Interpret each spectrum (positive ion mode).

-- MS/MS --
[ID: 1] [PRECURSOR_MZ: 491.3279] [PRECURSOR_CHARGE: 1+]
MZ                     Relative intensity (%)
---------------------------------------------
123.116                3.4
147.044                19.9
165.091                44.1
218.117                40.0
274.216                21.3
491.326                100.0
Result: No confident match or formula. Eluted at 368 s.

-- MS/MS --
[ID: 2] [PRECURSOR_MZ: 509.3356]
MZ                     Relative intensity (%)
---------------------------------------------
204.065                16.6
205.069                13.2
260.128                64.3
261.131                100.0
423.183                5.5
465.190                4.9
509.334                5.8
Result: No confident match or formula. Eluted at 368 s.

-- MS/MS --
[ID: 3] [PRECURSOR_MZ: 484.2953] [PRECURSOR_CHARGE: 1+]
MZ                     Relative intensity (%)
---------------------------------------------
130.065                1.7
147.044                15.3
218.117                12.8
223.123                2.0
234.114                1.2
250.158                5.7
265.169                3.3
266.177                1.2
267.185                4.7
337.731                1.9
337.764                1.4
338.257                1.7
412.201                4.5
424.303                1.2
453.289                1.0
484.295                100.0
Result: Unknown. Eluted at 370 s.

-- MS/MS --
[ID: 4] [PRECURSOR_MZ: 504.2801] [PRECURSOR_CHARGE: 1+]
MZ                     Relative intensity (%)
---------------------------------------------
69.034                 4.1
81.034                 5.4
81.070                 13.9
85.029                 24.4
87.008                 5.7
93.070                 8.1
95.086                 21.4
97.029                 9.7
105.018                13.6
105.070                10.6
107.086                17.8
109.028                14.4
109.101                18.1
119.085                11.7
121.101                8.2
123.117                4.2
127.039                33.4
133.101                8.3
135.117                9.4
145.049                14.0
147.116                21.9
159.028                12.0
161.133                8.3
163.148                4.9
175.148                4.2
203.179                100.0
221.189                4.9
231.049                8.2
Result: Likely formula C24H38O10 ([M+NH4]+, ion C24H42NO10+). Class: Prenol lipids. (p = 0.99). Eluted at 370 s.
Assigned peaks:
- 203.179: C15H23+
- 175.148: C13H19+
- 163.148: C12H19+
- 161.133: C12H17+
- 159.028: C6H7O5+
- 147.116: C11H15+
- 145.049: C6H9O4+
- 135.117: C10H15+
- 133.101: C10H13+
- 127.039: C6H7O3+
- 123.117: C9H15+
- 121.101: C9H13+
- 119.085: C9H11+
- 109.101: C8H13+
- 109.028: C6H5O2+
- 107.086: C8H11+
- 105.070: C8H9+
- 105.018: C3H5O4+
- 97.029: C5H5O2+
- 95.086: C7H11+
- 93.070: C7H9+
- 87.008: C3H3O3+
- 85.029: C4H5O2+
- 81.070: C6H9+
- 81.034: C5H5O+
- 69.034: C4H5O+

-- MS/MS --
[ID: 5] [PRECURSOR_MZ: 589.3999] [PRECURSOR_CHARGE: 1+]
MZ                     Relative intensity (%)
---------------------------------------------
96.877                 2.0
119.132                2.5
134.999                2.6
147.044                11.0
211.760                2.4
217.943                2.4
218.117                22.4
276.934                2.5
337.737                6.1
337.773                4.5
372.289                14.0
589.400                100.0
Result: Unknown. Eluted at 370 s.

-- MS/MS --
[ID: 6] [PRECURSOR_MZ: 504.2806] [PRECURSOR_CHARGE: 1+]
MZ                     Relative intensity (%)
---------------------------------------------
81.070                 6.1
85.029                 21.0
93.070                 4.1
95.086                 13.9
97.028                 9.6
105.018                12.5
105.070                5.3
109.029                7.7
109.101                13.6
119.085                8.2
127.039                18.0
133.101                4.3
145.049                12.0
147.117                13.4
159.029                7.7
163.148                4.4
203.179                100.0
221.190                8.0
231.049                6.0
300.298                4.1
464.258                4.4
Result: Likely formula C24H38O10 ([M+NH4]+, ion C24H42NO10+). Class: Prenol lipids. (p = 0.97). Eluted at 371 s.
Assigned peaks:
- 221.190: C15H25O+
- 203.179: C15H23+
- 163.148: C12H19+
- 159.029: C6H7O5+
- 147.117: C11H15+
- 145.049: C6H9O4+
- 133.101: C10H13+
- 127.039: C6H7O3+
- 119.085: C9H11+
- 109.101: C8H13+
- 109.029: C6H5O2+
- 105.070: C8H9+
- 105.018: C3H5O4+
- 97.028: C5H5O2+
- 95.086: C7H11+
- 93.070: C7H9+
- 85.029: C4H5O2+
- 81.070: C6H9+

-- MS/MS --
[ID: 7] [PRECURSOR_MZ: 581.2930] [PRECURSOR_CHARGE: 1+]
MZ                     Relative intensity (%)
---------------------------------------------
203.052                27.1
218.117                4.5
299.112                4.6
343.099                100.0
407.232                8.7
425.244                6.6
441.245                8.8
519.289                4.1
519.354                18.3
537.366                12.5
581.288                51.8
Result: Not annotated. Eluted at 374 s.

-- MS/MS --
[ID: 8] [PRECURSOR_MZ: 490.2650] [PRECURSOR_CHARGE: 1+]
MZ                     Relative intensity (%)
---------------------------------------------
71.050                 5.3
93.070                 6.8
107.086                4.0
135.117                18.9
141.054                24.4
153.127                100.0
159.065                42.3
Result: Composition C23H40NO10+; not identified further. (p = 0.96). Eluted at 375 s.
Assigned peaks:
- 159.065: C7H11O4+
- 153.127: C10H17O+
- 141.054: C7H9O3+
- 135.117: C10H15+
- 107.086: C8H11+
- 93.070: C7H9+
- 71.050: C4H7O+

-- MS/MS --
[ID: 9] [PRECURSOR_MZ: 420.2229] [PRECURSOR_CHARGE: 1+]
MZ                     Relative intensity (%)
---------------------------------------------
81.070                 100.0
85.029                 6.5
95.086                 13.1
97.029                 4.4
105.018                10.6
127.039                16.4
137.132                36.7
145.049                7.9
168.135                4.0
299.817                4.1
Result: Likely formula C19H30O9 ([M+NH4]+, ion C19H34NO9+). (p = 0.98). Eluted at 375 s.
Chance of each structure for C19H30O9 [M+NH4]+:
- C=CC(C)(CCC=C(C)C)OC1OC(COC(=O)CC(=O)O)C(O)C(O)C1O (0.44)
- CC(C)=CCCC(C)=CCOC1OC(COC(=O)CC(=O)O)C(O)C(O)C1O (0.33)
- none of these (0.23)
Assigned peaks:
- 145.049: C6H9O4+
- 137.132: C10H17+
- 127.039: C6H7O3+
- 105.018: C3H5O4+
- 97.029: C5H5O2+
- 95.086: C7H11+
- 85.029: C4H5O2+
- 81.070: C6H9+

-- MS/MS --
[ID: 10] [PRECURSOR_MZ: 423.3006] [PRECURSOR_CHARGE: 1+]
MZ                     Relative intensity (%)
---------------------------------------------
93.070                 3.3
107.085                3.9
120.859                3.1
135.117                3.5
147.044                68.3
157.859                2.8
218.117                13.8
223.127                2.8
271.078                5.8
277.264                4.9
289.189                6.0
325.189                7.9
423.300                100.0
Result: Composition C27H39N2O2+; not identified further. (p = 0.96). Eluted at 376 s.
Assigned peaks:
- 423.300: C27H39N2O2+ precursor
- 277.264: C18H33N2+ (C9H6O2 lost)
- 218.117: C13H16NO2+
- 147.044: C9H7O2+
- 135.117: C10H15+
- 107.085: C8H11+
- 93.070: C7H9+

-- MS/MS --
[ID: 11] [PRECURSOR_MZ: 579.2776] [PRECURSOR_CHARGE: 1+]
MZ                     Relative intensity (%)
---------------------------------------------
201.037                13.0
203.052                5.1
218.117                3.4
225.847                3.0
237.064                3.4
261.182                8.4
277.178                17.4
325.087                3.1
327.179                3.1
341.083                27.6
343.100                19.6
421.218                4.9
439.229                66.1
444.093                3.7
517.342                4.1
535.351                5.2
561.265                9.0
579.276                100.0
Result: Likely formula C28H44O11 ([M+Na]+, ion C28H44NaO11+). (p = 0.95). Eluted at 376 s.
Assigned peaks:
- 579.276: C28H44NaO11+ precursor
- 439.229: C21H36NaO8+ (C7H8O3 lost)
- 343.100: C13H20NaO9+
- 327.179: C15H28NaO6+
- 277.178: C15H26NaO3+
- 261.182: C15H26NaO2+
- 203.052: C6H12NaO6+
- 201.037: C6H10NaO6+

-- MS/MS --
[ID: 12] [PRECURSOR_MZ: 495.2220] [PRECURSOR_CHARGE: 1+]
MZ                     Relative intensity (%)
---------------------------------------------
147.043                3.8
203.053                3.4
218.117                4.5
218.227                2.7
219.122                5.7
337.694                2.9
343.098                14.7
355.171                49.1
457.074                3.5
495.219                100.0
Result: Not annotated. Eluted at 377 s.

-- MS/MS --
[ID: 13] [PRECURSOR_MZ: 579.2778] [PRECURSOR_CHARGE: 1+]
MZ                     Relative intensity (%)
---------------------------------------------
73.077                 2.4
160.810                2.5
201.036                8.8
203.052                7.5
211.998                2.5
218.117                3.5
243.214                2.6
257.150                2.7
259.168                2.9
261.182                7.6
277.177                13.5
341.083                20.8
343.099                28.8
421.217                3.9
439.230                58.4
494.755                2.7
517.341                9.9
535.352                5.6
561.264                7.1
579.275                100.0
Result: Likely formula C28H44O11 ([M+Na]+, ion C28H44NaO11+). (p = 0.94). Eluted at 377 s.
Assigned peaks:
- 579.275: C28H44NaO11+ precursor
- 439.230: C21H36NaO8+ (C7H8O3 lost)
- 277.177: C15H26NaO3+
- 259.168: C15H24NaO2+
- 203.052: C6H12NaO6+
- 201.036: C6H10NaO6+

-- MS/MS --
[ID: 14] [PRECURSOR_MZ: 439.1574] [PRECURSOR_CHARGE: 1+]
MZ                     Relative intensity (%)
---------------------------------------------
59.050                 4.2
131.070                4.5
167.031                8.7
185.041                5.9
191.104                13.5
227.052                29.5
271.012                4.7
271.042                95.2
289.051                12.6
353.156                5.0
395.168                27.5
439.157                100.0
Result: Likely formula C19H28O10 ([M+Na]+, ion C19H28NaO10+). (p = 0.99). Eluted at 380 s.
Chance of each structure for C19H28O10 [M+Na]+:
- CC(C)=CCCC(C)=CC(=O)OC1OC(COC(=O)CC(=O)O)C(O)C(O)C1O (in silico) (0.10)
- none of these (0.90)
Assigned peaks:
- 439.157: C19H28NaO10+ precursor
- 395.168: C18H28NaO8+ (CO2 lost)
- 271.042: C9H12NaO8+ (C10H16O2 lost)
- 227.052: C8H12NaO6+
- 191.104: C10H16NaO2+
- 167.031: C6H8NaO4+
- 131.070: C6H11O3+
- 59.050: C3H7O+

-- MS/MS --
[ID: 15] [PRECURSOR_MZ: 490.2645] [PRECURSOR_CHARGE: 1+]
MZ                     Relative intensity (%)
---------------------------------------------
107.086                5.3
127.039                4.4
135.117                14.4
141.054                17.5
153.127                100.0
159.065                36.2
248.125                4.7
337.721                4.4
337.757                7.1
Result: Composition C23H40NO10+; not identified further. (p = 0.96). Eluted at 380 s.
Assigned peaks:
- 159.065: C7H11O4+
- 153.127: C10H17O+
- 141.054: C7H9O3+
- 135.117: C10H15+
- 127.039: C6H7O3+
- 107.086: C8H11+

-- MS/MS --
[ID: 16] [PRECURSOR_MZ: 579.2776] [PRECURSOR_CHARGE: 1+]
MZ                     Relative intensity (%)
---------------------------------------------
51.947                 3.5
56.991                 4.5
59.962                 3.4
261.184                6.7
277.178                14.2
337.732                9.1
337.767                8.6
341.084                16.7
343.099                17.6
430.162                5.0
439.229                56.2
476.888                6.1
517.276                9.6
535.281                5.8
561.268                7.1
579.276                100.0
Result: Likely formula C28H44O11 ([M+Na]+, ion C28H44NaO11+). (p = 0.91). Eluted at 381 s.
Assigned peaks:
- 579.276: C28H44NaO11+ precursor
- 561.268: C28H42NaO10+ (H2O lost)
- 517.276: C27H42NaO8+ (CH2O3 lost)
- 439.229: C21H36NaO8+ (C7H8O3 lost)
- 343.099: C13H20NaO9+
- 341.084: C13H18NaO9+
- 277.178: C15H26NaO3+

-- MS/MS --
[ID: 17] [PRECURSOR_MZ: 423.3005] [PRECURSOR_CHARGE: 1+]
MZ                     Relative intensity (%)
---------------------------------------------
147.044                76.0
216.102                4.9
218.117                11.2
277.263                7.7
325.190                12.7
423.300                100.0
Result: Composition C27H39N2O2+; not identified further. (p = 0.96). Eluted at 381 s.
Assigned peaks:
- 423.300: C27H39N2O2+ precursor
- 277.263: C18H33N2+ (C9H6O2 lost)
- 218.117: C13H16NO2+
- 216.102: C13H14NO2+
- 147.044: C9H7O2+

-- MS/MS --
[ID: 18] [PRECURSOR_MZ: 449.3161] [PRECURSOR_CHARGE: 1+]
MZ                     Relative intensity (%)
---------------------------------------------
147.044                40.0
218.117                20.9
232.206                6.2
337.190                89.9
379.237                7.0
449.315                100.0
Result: Tentative composition C29H41N2O2+. (p = 0.53). Eluted at 382 s.
Assigned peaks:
- 449.315: C29H41N2O2+ precursor
- 379.237: C24H31N2O2+ (C5H10 lost)
- 337.190: C21H25N2O2+ (C8H16 lost)
- 232.206: C16H26N+
- 218.117: C13H16NO2+
- 147.044: C9H7O2+

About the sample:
Organism: Citrus limonia
Acquired on: Orbitrap Fusion
Study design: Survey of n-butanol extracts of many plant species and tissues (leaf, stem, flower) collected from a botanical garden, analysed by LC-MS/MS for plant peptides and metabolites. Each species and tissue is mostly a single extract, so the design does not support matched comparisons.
Material: stem
Setting: botanical garden, adult live plants
Dataset: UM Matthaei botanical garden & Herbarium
